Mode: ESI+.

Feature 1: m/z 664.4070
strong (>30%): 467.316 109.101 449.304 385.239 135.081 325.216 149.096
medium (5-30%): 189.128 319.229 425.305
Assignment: C36H58NO10+; most likely C36H54O10 as [M+NH4]+. No structure assigned. Class: Steroids and steroid derivatives. Elutes at 3.9 min.
Chance of each structure for C36H54O10 [M+NH4]+: CC(C)=CC1CC(C)(O)C2C(CC3(C)C4CC=C5C(CC(OC6OC(CO)C(O)C(O)C6O)C(=O)C5(C)C)C4(C)C(=O)CC23C)O1 (in silico): 12% | other: 88%
Fragment ions: 467.316 = C30H43O4+ loss of C6H15NO6 | 425.305 = C28H41O3+ | 385.239 = C24H33O4+ | 325.216 = C22H29O2+ | 319.229 = C23H29N+• | 189.128 = C13H17O+ | 149.096 = C10H13O+ | 135.081 = C9H11O+ | 109.101 = C8H13+

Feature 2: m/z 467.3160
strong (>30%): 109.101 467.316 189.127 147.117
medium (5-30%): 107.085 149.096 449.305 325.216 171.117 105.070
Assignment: Composition C30H43O4+; not identified further. Class: Steroids and steroid derivatives. Elutes at 3.9 min.
Fragment ions: 467.316 = C30H43O4+ precursor | 449.305 = C30H41O3+ loss of H2O | 325.216 = C22H29O2+ loss of C8H14O2 | 189.127 = C13H17O+ | 171.117 = C13H15+ | 149.096 = C10H13O+ | 147.117 = C11H15+ | 109.101 = C8H13+ | 107.085 = C8H11+ | 105.070 = C8H9+

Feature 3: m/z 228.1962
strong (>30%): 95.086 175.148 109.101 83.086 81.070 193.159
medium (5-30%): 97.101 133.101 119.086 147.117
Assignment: Composition C13H26NO2+; not identified further. Class: Fatty Acyls. Elutes at 4.0 min.
Fragment ions: 193.159 = C13H21O+ loss of H2O + NH3 | 175.148 = C13H19+ loss of 2 H2O + NH3 | 147.117 = C11H15+ loss of C2H11NO2 | 133.101 = C10H13+ loss of C3H13NO2 | 119.086 = C9H11+ loss of C4H15NO2 | 109.101 = C8H13+ loss of C5H13NO2 | 97.101 = C7H13+ loss of C6H13NO2 | 95.086 = C7H11+ loss of C6H15NO2 | 83.086 = C6H11+ loss of C7H15NO2 | 81.070 = C6H9+ loss of C7H17NO2

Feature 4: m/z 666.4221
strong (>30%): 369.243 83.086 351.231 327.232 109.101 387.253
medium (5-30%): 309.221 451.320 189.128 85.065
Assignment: C36H60NO10+; most likely C36H56O10 as [M+NH4]+. No structure assigned. Class: Steroids and steroid derivatives. Elutes at 4.0 min.
Fragment ions: 387.253 = C24H35O4+ | 369.243 = C24H33O3+ | 351.231 = C24H31O2+ | 327.232 = C22H31O2+ | 309.221 = C22H29O+ | 189.128 = C13H17O+ | 109.101 = C8H13+ | 85.065 = C5H9O+ | 83.086 = C6H11+

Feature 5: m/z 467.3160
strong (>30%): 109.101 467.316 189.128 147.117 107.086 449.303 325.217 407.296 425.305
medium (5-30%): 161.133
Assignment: Composition C30H43O4+; not identified further. Class: Steroids and steroid derivatives. Elutes at 4.1 min.
Fragment ions: 467.316 = C30H43O4+ precursor | 425.305 = C28H41O3+ loss of C2H2O | 407.296 = C28H39O2+ loss of C2H4O2 | 325.217 = C22H29O2+ loss of C8H14O2 | 189.128 = C13H17O+ | 161.133 = C12H17+ | 147.117 = C11H15+ | 109.101 = C8H13+ | 107.086 = C8H11+

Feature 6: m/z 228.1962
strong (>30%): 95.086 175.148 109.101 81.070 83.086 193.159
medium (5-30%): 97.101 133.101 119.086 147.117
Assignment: Composition C13H26NO2+; not identified further. Class: Fatty Acyls. Elutes at 4.1 min.
Fragment ions: 193.159 = C13H21O+ loss of H2O + NH3 | 175.148 = C13H19+ loss of 2 H2O + NH3 | 147.117 = C11H15+ loss of C2H11NO2 | 133.101 = C10H13+ loss of C3H13NO2 | 119.086 = C9H11+ loss of C4H15NO2 | 109.101 = C8H13+ loss of C5H13NO2 | 97.101 = C7H13+ loss of C6H13NO2 | 95.086 = C7H11+ loss of C6H15NO2 | 83.086 = C6H11+ loss of C7H15NO2 | 81.070 = C6H9+ loss of C7H17NO2

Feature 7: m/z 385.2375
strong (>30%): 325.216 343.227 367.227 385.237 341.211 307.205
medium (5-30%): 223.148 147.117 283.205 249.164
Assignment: Composition C24H33O4+; not identified further. Class: Steroids and steroid derivatives. May be an in-source fragment. Elutes at 4.2 min.
Fragment ions: 385.237 = C24H33O4+ precursor | 367.227 = C24H31O3+ loss of H2O | 343.227 = C22H31O3+ loss of C2H2O | 341.211 = C22H29O3+ loss of C2H4O | 325.216 = C22H29O2+ loss of C2H4O2 | 307.205 = C22H27O+ loss of C2H6O3 | 283.205 = C20H27O+ loss of C4H6O3 | 249.164 = C19H21+ loss of C5H12O4 | 223.148 = C17H19+ loss of C7H14O4 | 147.117 = C11H15+

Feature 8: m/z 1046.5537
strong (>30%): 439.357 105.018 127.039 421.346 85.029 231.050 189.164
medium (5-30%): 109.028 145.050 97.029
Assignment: C51H84NO21+; most likely C51H80O21 as [M+NH4]+. No structure assigned. Elutes at 4.2 min.
Fragment ions: 439.357 = C30H47O2+ | 421.346 = C30H45O+ | 231.050 = C9H11O7+ | 189.164 = C14H21+ | 145.050 = C6H9O4+ | 127.039 = C6H7O3+ | 109.028 = C6H5O2+ | 105.018 = C3H5O4+ | 97.029 = C5H5O2+ | 85.029 = C4H5O2+

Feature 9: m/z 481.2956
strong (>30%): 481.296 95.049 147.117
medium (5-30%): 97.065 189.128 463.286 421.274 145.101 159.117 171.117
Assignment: Composition C30H41O5+; not identified further. Class: Steroids and steroid derivatives. Elutes at 4.4 min.
Fragment ions: 481.296 = C30H41O5+ precursor | 421.274 = C28H37O3+ loss of C2H4O2 | 189.128 = C13H17O+ | 171.117 = C13H15+ | 159.117 = C12H15+ | 147.117 = C11H15+ | 145.101 = C11H13+ | 97.065 = C6H9O+ | 95.049 = C6H7O+

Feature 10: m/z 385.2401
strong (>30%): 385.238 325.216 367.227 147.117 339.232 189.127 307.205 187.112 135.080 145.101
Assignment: Composition C24H33O4+; not identified further. Class: Steroids and steroid derivatives. Elutes at 4.4 min.
Chance of each structure: Megestrol acetate, CC(=O)OC1(C(C)=O)CCC2C3C=C(C)C4=CC(=O)CCC4(C)C3CCC21C as [M+H]+: 22% | CC(=O)C1(CC(=O)O)CCC2C3C=C(C)C4=CC(=O)CCC4(C)C3CCC21C as [M+H]+: 4% | CC(=O)C12OC(C)OC1CC1C3C=C(C)C4=CC(=O)CCC4(C)C3CCC12C as [M+H]+: 4% | CC(=O)OCC(=O)C1(O)CCC2C3CC=C4C=C(C)CCC4(C)C3C(O)CC21C as [M+H-H2O]+: 4% | CC(=O)C1(CCC(=O)O)CCC2C3C=CC4=CC(=O)CCC4(C)C3CCC21C as [M+H]+: 3% | other: 63%
Fragment ions: 385.238 = C24H33O4+ precursor | 367.227 = C24H31O3+ loss of H2O | 339.232 = C23H31O2+ loss of CH2O2 | 325.216 = C22H29O2+ loss of C2H4O2 | 189.127 = C13H17O+ loss of C11H16O3 | 187.112 = C13H15O+ loss of C11H18O3 | 147.117 = C11H15+ | 145.101 = C11H13+ | 135.080 = C9H11O+

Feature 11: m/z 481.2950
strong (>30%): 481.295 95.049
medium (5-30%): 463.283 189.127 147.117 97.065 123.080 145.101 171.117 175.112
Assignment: Composition C30H41O5+; not identified further. Class: Steroids and steroid derivatives. Elutes at 4.5 min.
Fragment ions: 481.295 = C30H41O5+ precursor | 463.283 = C30H39O4+ loss of H2O | 189.127 = C13H17O+ | 175.112 = C12H15O+ | 171.117 = C13H15+ | 147.117 = C11H15+ | 145.101 = C11H13+ | 123.080 = C8H11O+ | 97.065 = C6H9O+ | 95.049 = C6H7O+

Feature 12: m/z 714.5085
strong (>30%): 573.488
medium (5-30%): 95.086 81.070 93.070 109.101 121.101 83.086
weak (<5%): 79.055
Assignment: Fragments are those of a phosphatidylethanolamine. Mass fits PE 34:3, C39H72NO8P, as [M+H]+. Sum composition; the individual chains are not resolved. Elutes at 4.7 min.
Fragment ions: 573.488 = C37H65O4+ loss of C2H8NO4P | 121.101 = C9H13+ | 109.101 = C8H13+ | 95.086 = C7H11+ | 93.070 = C7H9+ | 83.086 = C6H11+ | 81.070 = C6H9+ | 79.055 = C6H7+

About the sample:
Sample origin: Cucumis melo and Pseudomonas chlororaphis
Instrument: Q Exactive
Preparation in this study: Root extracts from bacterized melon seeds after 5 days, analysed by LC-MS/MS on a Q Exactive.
Time: 5 days
Setting: root position: inicio
Strain: FZB42
Material: seed root
Dataset: Bacterized roots 3
MassIVE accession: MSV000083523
